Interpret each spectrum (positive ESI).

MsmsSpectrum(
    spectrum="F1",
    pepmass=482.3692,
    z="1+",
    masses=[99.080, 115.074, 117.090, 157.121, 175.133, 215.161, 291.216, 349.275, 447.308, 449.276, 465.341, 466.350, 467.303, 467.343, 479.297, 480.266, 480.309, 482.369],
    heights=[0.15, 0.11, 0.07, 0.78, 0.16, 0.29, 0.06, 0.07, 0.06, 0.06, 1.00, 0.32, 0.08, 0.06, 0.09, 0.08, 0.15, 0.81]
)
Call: Ion C24H52NO8+, likely [M+NH4]+ of C24H48O8; structure open. (p = 0.93). RT = 5.5 min.
Peak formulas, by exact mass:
482.369 C24H52NO8+ precursor
465.341 C24H49O8+ loss of NH3
349.275 C22H37O3+
291.216 C15H31O5+
175.133 C9H19O3+
157.121 C9H17O2+
117.090 C6H13O2+
115.074 C6H11O2+
99.080 C6H11O+
Candidates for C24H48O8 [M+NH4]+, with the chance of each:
CCC(C)(C)C(=O)OCCCOCCCOCCCOCCCOCCCOCCCO: 10%
C=CCOCC(C)OCC(C)OCC(C)OCC(C)OCC(C)OCC(C)OCC(C)O (in silico): 9%
other: 81%

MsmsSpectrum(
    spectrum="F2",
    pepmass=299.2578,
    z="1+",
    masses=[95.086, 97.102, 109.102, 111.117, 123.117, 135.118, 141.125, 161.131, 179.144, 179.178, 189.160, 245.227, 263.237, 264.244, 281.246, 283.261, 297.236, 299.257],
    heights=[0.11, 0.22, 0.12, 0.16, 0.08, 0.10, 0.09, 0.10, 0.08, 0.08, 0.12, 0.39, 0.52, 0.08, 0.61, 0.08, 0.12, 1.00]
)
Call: Composition C18H35O3+; not identified further. (p = 1.00). RT = 7.0 min.
Peak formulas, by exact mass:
299.257 C18H35O3+ precursor
281.246 C18H33O2+ loss of H2O
263.237 C18H31O+ loss of 2 H2O
245.227 C18H29+ loss of 3 H2O
179.178 C13H23+
161.131 C12H17+
135.118 C10H15+
123.117 C9H15+
111.117 C8H15+
109.102 C8H13+
97.102 C7H13+
95.086 C7H11+

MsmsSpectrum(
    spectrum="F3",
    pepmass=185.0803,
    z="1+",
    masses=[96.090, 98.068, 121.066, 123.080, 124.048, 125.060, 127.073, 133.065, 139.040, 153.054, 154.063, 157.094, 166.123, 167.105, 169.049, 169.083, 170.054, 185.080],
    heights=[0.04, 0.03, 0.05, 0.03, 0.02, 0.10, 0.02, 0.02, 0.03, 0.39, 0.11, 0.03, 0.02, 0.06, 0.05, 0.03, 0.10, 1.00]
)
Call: Ion C9H13O4+, likely [M+H]+ of C9H12O4; structure open. Likely class: Phenols. (p = 0.90). RT = 2.2 min.
Peak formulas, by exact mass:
185.080 C9H13O4+ precursor
169.049 C8H9O4+ loss of CH4
154.063 C8H10O3+•
153.054 C8H9O3+ loss of CH4O
125.060 C7H9O2+ loss of C2H4O2
123.080 C8H11O+ loss of CH2O3
121.066 C8H9O+ loss of CH2O2 + H2O
Candidates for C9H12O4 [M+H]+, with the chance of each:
3,4,5-Trimethoxyphenol, COc1cc(O)cc(OC)c1OC: 22%
ubiquinol-0, COc1c(O)cc(C)c(O)c1OC: 7%
2,4,5-trimethoxyphenol, COc1cc(OC)c(OC)cc1O: 7%
2,3,5-trimethoxyphenol, COc1cc(O)c(OC)c(OC)c1: 4%
other: 60%

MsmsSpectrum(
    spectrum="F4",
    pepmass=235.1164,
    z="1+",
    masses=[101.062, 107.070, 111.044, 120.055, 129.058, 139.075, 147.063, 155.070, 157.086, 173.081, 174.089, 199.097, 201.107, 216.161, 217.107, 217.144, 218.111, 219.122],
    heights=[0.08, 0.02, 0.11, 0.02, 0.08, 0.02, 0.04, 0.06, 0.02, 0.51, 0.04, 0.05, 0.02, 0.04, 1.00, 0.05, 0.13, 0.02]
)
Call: Ion C10H19O6+, likely [M+H]+ of C10H18O6; structure open. (p = 0.94). RT = 2.2 min.
Peak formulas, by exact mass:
217.107 C10H17O5+ loss of H2O
199.097 C10H15O4+ loss of 2 H2O
173.081 C8H13O4+ loss of C2H6O2
155.070 C8H11O3+ loss of C2H8O3
111.044 C6H7O2+
Candidates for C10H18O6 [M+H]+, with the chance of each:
6-[2-(2-hydroxyethoxy)ethoxy]-6-oxohexanoic acid, O=C(O)CCCCC(=O)OCCOCCO: 53%
bis(2-hydroxyethyl) hexanedioate, O=C(CCCCC(=O)OCCO)OCCO: 18%
other: 29%

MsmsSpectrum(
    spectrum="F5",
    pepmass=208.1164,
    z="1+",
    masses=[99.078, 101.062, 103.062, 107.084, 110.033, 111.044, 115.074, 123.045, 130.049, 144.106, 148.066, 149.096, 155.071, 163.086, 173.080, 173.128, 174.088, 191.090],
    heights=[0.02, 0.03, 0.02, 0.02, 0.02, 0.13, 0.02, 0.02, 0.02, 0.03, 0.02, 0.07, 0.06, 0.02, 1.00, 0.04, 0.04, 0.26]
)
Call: Ion C8H18NO5+, likely [M+NH4]+ of C8H14O5; structure open. (p = 0.94). RT = 1.9 min.
Peak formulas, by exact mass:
191.090 C8H15O5+ loss of NH3
173.080 C8H13O4+ loss of H2O + NH3
155.071 C8H11O3+ loss of 2 H2O + NH3
111.044 C6H7O2+ loss of C2H11NO3
Candidates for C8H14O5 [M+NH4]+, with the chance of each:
6-(2-hydroxyethoxy)-6-oxohexanoic acid, O=C(O)CCCCC(=O)OCCO: 48%
other: 52%

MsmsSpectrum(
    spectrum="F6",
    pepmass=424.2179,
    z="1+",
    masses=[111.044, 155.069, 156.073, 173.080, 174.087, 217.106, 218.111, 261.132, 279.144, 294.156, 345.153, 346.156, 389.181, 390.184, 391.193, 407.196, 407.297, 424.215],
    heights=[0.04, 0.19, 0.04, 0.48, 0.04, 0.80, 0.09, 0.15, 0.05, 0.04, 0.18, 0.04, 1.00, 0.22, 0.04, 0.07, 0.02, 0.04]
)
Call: Ion C18H34NO10+, likely [M+NH4]+ of C18H30O10; structure open. Likely class: Carboxylic acids and derivatives. (p = 0.92). RT = 3.5 min.
Peak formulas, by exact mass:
424.215 C18H34NO10+ precursor
389.181 C18H29O9+ loss of H2O + NH3
345.153 C16H25O8+ loss of C2H9NO2
279.144 C12H23O7+
261.132 C12H21O6+
217.106 C10H17O5+
173.080 C8H13O4+
111.044 C6H7O2+
Candidates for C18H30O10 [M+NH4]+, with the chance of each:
O=C(CCCCC(=O)OCCOC(=O)CCCCC(=O)OCCO)OCCO: 47%
O=C(O)CCCCC(=O)OCCOCCOCCOC(=O)CCCCC(=O)O: 6%
other: 47%

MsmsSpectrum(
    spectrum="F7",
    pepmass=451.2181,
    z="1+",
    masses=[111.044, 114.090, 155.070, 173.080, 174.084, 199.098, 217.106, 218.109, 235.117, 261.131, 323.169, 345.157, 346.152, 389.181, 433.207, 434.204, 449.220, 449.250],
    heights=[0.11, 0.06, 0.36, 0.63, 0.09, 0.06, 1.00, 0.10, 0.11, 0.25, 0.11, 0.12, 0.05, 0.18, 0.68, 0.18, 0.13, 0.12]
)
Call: Ion C20H35O11+, likely [M+H]+ of C20H34O11; structure open. Likely class: Carboxylic acids and derivatives. (p = 0.95). RT = 3.6 min.
Peak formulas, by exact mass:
433.207 C20H33O10+ loss of H2O
389.181 C18H29O9+ loss of C2H6O2
323.169 C14H27O8+
261.131 C12H21O6+
235.117 C10H19O6+
217.106 C10H17O5+
173.080 C8H13O4+
155.070 C8H11O3+
111.044 C6H7O2+
Candidates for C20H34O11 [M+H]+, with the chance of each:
O=C(O)CCCCC(=O)OCCOCCOC(=O)CCCCC(=O)OCCOCCO (in silico): 6%
O=C(CCCCC(=O)OCCOCCOC(=O)CCCCC(=O)OCCO)OCCO (in silico): 4%
other: 90%

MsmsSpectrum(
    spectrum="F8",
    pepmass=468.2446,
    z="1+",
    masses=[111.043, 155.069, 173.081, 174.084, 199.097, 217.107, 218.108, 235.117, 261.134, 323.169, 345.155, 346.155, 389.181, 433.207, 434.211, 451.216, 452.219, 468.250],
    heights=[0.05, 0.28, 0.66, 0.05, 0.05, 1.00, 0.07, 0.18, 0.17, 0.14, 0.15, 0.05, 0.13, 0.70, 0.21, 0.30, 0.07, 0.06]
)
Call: Ion C20H38NO11+, likely [M+NH4]+ of C20H34O11; structure open. Likely class: Carboxylic acids and derivatives. (p = 0.90). RT = 3.6 min.
Peak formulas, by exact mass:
451.216 C20H35O11+ loss of NH3
433.207 C20H33O10+ loss of H2O + NH3
389.181 C18H29O9+ loss of C2H9NO2
323.169 C14H27O8+
261.134 C12H21O6+
235.117 C10H19O6+
217.107 C10H17O5+
199.097 C10H15O4+
173.081 C8H13O4+
155.069 C8H11O3+
111.043 C6H7O2+
Candidates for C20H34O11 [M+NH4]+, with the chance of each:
O=C(O)CCCCC(=O)OCCOCCOC(=O)CCCCC(=O)OCCOCCO (in silico): 11%
other: 89%

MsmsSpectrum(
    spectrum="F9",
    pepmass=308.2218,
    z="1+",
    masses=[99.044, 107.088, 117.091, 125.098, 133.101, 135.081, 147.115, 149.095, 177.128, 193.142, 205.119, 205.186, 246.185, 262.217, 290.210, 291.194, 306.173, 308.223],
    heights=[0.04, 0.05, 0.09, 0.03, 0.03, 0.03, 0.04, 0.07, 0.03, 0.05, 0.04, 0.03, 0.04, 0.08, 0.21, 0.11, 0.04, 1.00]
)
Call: Ion C18H30NO3+, likely [M+H]+ of C18H29NO3; structure open. (p = 0.84). RT = 3.9 min.
Peak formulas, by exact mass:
308.223 C18H30NO3+ precursor
291.194 C18H27O3+ loss of NH3
290.210 C18H28NO2+ loss of H2O
262.217 C17H28NO+ loss of CH2O2
246.185 C16H24NO+ loss of C2H6O2
177.128 C12H17O+
149.095 C10H13O+
135.081 C9H11O+
133.101 C10H13+
117.091 C6H13O2+
99.044 C5H7O2+
Candidates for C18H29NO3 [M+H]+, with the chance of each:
O=C(O)CC1(CN2CC3(CCCCC3)CC2=O)CCCCC1: 7%
12-(4-hydroxyanilino)dodecanoic acid, O=C(O)CCCCCCCCCCCNc1ccc(O)cc1: 3%
other: 90%

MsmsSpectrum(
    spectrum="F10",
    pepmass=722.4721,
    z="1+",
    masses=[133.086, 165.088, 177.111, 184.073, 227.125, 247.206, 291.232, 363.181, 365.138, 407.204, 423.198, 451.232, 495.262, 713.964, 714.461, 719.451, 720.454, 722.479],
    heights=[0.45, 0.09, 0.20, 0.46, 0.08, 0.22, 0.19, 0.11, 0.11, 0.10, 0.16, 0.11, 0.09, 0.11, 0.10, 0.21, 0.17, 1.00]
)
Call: Lipid: PC 32:6 (C40H68NO8P, [M+H]+). RT = 6.5 min.
Peak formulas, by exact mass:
722.479 C40H69NO8P+ precursor
291.232 C19H31O2+
247.206 C17H27O+
184.073 C5H15NO4P+

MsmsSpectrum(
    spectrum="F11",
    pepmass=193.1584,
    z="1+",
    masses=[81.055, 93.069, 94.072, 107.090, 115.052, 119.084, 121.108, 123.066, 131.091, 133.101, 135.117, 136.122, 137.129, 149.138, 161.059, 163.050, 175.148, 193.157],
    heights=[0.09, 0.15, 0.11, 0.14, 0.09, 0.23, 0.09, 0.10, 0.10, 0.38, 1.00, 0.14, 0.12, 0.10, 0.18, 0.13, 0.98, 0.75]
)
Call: Composition C13H21O+; not identified further. (p = 0.98). RT = 4.0 min.
Peak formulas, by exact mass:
193.157 C13H21O+ precursor
175.148 C13H19+ loss of H2O
135.117 C10H15+ loss of C3H6O
133.101 C10H13+ loss of C3H8O
119.084 C9H11+ loss of C4H10O
93.069 C7H9+
Candidates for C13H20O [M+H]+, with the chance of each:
Ionone, CC(=O)C=CC1C(C)=CCCC1(C)C: 44%
1-(3-methyl-6-prop-1-en-2-ylcyclohex-2-en-1-yl)propan-2-one, C=C(C)C1CCC(C)=CC1CC(C)=O: 5%
other: 51%

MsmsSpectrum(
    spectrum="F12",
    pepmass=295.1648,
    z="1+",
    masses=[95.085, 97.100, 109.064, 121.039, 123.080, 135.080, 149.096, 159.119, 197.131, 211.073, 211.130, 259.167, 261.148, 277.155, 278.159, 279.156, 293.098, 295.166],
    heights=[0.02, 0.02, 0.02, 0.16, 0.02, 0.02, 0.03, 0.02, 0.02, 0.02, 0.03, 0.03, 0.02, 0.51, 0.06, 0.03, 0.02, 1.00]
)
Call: Tentative composition C15H23N2O4+. (p = 0.59). RT = 3.3 min.
Peak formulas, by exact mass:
295.166 C15H23N2O4+ precursor
277.155 C15H21N2O3+ loss of H2O
211.073 C9H11N2O4+ loss of C6H12
149.096 C10H13O+
135.080 C9H11O+
123.080 C8H11O+
121.039 C6H5N2O+
109.064 C7H9O+

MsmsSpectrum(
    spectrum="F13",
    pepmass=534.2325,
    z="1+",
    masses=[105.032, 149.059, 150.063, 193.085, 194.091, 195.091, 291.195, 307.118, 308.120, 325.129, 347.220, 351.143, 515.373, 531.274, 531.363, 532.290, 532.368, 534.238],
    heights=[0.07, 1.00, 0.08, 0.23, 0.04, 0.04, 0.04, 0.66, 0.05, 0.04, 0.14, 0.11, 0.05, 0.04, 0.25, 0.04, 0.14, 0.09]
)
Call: Ion C27H36NO10+, likely [M+NH4]+ of C27H32O10; structure open. Likely class: Benzene and substituted derivatives. (p = 0.92). RT = 6.0 min.
Peak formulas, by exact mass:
534.238 C27H36NO10+ precursor
351.143 C18H23O7+
347.220 C21H31O4+
307.118 C16H19O6+
193.085 C11H13O3+
149.059 C9H9O2+
Candidates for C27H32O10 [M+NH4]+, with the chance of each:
O=C(CCCC(=O)OCCOCCOC(=O)c1ccccc1)OCCOCCOC(=O)c1ccccc1 (in silico): 20%
other: 80%

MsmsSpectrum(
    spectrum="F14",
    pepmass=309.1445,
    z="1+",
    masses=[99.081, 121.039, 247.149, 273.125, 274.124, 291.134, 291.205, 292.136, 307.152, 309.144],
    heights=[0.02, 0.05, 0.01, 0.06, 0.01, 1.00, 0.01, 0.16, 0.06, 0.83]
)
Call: Ion C15H21N2O5+, likely [M+H]+ of C15H20N2O5; structure open. (p = 0.83). RT = 3.3 min.
Peak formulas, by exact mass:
309.144 C15H21N2O5+ precursor
291.134 C15H19N2O4+ loss of H2O
273.125 C15H17N2O3+ loss of 2 H2O
121.039 C6H5N2O+

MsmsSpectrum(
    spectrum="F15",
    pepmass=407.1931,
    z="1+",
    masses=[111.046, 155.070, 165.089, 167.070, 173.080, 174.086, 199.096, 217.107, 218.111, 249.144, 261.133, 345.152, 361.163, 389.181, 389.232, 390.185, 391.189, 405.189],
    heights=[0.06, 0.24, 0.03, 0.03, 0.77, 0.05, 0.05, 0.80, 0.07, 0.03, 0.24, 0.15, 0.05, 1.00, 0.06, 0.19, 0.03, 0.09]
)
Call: Ion C18H31O10+, likely [M+H]+ of C18H30O10; structure open. (p = 0.95). RT = 3.5 min.
Peak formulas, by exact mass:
389.181 C18H29O9+ loss of H2O
345.152 C16H25O8+ loss of C2H6O2
261.133 C12H21O6+
217.107 C10H17O5+
199.096 C10H15O4+
173.080 C8H13O4+
155.070 C8H11O3+

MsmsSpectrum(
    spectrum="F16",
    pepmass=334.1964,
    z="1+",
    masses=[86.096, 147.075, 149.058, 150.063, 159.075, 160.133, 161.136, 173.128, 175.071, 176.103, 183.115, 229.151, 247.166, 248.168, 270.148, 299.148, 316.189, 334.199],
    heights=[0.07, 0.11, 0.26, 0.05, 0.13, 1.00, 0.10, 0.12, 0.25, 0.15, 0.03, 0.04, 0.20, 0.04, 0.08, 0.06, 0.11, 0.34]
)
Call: Ion C14H28N3O6+, likely [M+H]+ of C14H27N3O6; structure open. Likely class: Polypeptides. (p = 0.96). RT = 2.7 min.
Peak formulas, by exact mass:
334.199 C14H28N3O6+ precursor
247.166 C11H23N2O4+ loss of C3H5NO2
176.103 C6H14N3O3+
175.071 C6H11N2O4+
173.128 C8H17N2O2+
160.133 C8H18NO2+
149.058 C7H7N3O+•
147.075 C5H11N2O3+
86.096 C5H12N+
Candidates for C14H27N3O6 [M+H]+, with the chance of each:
CCOC(=O)C(CC(C)C)NC(=O)C(CO)NC(=O)C(N)CO (in silico): 12%
other: 88%

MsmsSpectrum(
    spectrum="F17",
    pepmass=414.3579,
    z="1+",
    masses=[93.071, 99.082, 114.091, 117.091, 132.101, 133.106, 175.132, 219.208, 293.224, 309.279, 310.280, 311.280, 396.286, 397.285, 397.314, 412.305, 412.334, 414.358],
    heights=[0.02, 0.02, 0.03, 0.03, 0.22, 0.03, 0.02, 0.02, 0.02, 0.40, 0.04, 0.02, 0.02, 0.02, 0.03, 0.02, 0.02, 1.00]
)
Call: Composition C24H48NO4+; not identified further. (p = 0.91). RT = 6.4 min.
Peak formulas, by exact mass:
414.358 C24H48NO4+ precursor
309.279 C20H37O2+
175.132 C9H19O3+
132.101 C6H14NO2+
117.091 C6H13O2+
114.091 C6H12NO+
93.071 C7H9+

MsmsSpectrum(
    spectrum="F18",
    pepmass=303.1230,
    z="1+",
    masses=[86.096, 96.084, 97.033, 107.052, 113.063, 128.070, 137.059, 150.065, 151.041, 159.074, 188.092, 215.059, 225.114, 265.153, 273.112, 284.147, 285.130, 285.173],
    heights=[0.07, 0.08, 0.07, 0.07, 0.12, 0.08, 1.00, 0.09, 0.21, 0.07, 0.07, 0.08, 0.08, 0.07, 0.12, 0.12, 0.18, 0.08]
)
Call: Composition C17H19O5+; not identified further. (p = 0.93). RT = 2.0 min.
Peak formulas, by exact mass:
273.112 C16H17O4+ loss of CH2O
137.059 C8H9O2+

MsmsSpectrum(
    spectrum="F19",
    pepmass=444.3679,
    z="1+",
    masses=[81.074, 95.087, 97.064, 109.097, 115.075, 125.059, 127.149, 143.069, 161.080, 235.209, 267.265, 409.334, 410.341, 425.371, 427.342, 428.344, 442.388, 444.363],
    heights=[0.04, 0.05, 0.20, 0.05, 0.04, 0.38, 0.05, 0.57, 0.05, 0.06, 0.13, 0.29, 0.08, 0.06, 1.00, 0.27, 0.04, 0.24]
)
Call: Ion C25H50NO5+, likely [M+NH4]+ of C25H46O5; structure open. Likely class: Fatty Acyls. (p = 0.95). RT = 8.6 min.
Peak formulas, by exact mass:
427.342 C25H47O5+ loss of NH3
161.080 C7H13O4+
143.069 C7H11O3+
127.149 C9H19+
125.059 C7H9O2+
115.075 C6H11O2+
97.064 C6H9O+
95.087 C7H11+

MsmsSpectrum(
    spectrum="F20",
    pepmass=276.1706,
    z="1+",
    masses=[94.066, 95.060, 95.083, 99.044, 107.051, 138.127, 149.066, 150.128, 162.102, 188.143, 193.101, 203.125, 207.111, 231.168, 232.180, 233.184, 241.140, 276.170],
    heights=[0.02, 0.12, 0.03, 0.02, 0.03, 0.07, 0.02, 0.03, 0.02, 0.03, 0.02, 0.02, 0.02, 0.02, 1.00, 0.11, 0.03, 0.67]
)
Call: Composition C15H22N3O2+; not identified further. (p = 0.95). RT = 3.4 min.
Peak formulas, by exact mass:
276.170 C15H22N3O2+ precursor
232.180 C14H22N3+ loss of CO2
138.127 C9H16N+
95.060 C5H7N2+
Candidates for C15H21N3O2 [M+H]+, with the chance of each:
CCCCCc1cccn1C(Cc1cnc[nH]1)C(=O)O (in silico): 12%
other: 88%

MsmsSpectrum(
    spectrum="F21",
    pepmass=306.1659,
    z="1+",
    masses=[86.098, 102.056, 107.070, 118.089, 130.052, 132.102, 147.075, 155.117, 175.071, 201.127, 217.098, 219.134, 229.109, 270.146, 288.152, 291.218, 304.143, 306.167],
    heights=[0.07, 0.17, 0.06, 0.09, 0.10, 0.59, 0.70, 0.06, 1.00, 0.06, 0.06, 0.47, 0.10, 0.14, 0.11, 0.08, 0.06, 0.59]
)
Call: Ion C12H24N3O6+, likely [M+H]+ of C12H23N3O6; structure open. Likely class: Polypeptides. (p = 0.94). RT = 0.8 min.
Peak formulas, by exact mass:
306.167 C12H24N3O6+ precursor
270.146 C12H20N3O4+ loss of 2 H2O
219.134 C9H19N2O4+ loss of C3H5NO2
217.098 C12H13N2O2+ loss of H11NO4
175.071 C6H11N2O4+
155.117 C8H15N2O+
147.075 C5H11N2O3+
132.102 C6H14NO2+
107.070 C4H11O3+
Candidates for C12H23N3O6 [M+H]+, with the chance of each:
Ser-Ser-Leu, CC(C)CC(NC(=O)C(CO)NC(=O)C(N)CO)C(=O)O: 30%
Ser-Ser-Ile, CCC(C)C(NC(=O)C(CO)NC(=O)C(N)CO)C(=O)O: 11%
other: 59%

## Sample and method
Source given for the study: Homo sapiens
Instrument: maXis
Preparation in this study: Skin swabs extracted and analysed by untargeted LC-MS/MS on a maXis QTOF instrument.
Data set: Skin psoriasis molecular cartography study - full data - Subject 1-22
